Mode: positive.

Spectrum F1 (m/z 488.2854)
95.0855: 69 = C7H11+,
102.0550: 100 = C4H8NO2+,
115.0754: 17 = C6H11O2+,
120.0656: 43 = C4H10NO3+,
123.0805: 6 = C8H11O+,
141.0910: 5 = C8H13O2+,
159.1017: 4 = C8H15O3+,
170.1175: 6 = C9H16NO2+,
196.1334: 3,
198.1125: 6 = C10H16NO3+,
216.1232: 18 = C10H18NO4+,
234.1337: 13 = C10H20NO5+,
242.1388: 5 = C12H20NO4+,
330.1910: 5 = C16H28NO6+,
348.2015: 9 = C16H30NO7+,
442.2804: 10 = C23H40NO7+ (CH2O2 lost),
470.2753: 11 = C24H40NO8+ (H2O lost),
488.2857: 51 = C24H42NO9+ (precursor)
Assignment: C24H42NO9+; most likely C24H41NO9 as [M+H]+. No structure assigned. RT = 427 s

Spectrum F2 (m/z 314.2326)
85.0286: 100 = C4H5O2+,
125.1324: 4,
153.1275: 9 = C10H17O+,
233.1535: 3,
251.1278: 3,
255.1592: 18 = C14H23O4+ (C3H9N lost),
261.1491: 4,
279.1234: 3,
279.1595: 6,
297.1338: 3,
297.1701: 4
Assignment: [M+H]+ of CAR 10:1, C17H31NO4 (rule-based lipid annotation). RT = 414 s

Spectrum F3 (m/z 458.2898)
95.0855: 19 = C7H11+,
105.0699: 9 = C8H9+,
107.0855: 8 = C8H11+,
119.0855: 10 = C9H11+,
143.0855: 9 = C11H11+,
145.1011: 20 = C11H13+,
157.1012: 17 = C12H13+,
159.1168: 11 = C12H15+,
161.0960: 13 = C11H13O+,
173.0961: 10 = C12H13O+,
183.1168: 9 = C14H15+,
223.1481: 9 = C17H19+,
251.1432: 20 = C18H19O+,
269.1536: 25 = C18H21O2+,
297.1485: 30 = C19H21O3+,
315.1591: 30 = C19H23O4+,
333.1696: 17 = C19H25O5+,
458.2898: 100 = C27H40NO5+ (precursor)
Assignment: Composition C27H40NO5+; not identified further. RT = 421 s

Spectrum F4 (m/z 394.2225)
107.0492: 3,
135.0805: 50 = C9H11O+,
209.1173: 100 = C12H17O3+,
313.1431: 5 = C19H21O4+ (C2H11NO2 lost),
313.1798: 3,
331.1537: 6 = C19H23O5+ (C2H9NO lost),
341.1378: 3,
341.1750: 4 = C21H25O4+ (2 H2O + NH3 lost),
359.1486: 8,
359.1859: 6 = C21H27O5+ (H2O + NH3 lost),
377.1589: 12,
377.1974: 5
Assignment: [M+NH4]+ of C21H28O6: Bisphenol A bis(2,3-dihydroxypropyl) ether, CC(C)(c1ccc(OCC(O)CO)cc1)c1ccc(OCC(O)CO)cc1, or an isomer much like it. Likely class: Benzene and substituted derivatives. RT = 404 s.
Ranked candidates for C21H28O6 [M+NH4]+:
Bisphenol A bis(2,3-dihydroxypropyl) ether, CC(C)(c1ccc(OCC(O)CO)cc1)c1ccc(OCC(O)CO)cc1: 45%
other: 55%

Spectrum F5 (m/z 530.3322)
81.0701: 1 = C6H9+,
99.0439: 1,
100.1121: 6 = C6H14N+,
107.0855: 1,
109.0649: 1,
111.0441: 1 = C6H7O2+,
133.1013: 1,
137.0597: 6 = C8H9O2+,
144.1020: 4 = C7H14NO2+,
147.1169: 1,
149.0962: 1,
161.0963: 1,
162.1125: 2 = C7H16NO3+,
231.1746: 1 = C16H23O+,
236.1494: 12 = C10H22NO5+,
277.1799: 2 = C17H25O3+,
512.3220: 24 = C27H46NO8+ (H2O lost),
530.3324: 100 = C27H48NO9+ (precursor)
Assignment: Best ion formula, uncertain: C27H48NO9+. RT = 415 s

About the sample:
Source given for the study: environmental samples
MS platform: Q Exactive
Study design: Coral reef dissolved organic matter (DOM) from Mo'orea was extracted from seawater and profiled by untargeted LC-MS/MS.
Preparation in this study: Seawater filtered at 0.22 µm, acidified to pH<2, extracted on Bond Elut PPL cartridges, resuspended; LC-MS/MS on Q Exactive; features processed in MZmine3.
Setting: coral reef, Mo'orea
Method: Q Exactive LC-MS/MS, PPL extract
Material: seawater DOM (PPL extract)
Data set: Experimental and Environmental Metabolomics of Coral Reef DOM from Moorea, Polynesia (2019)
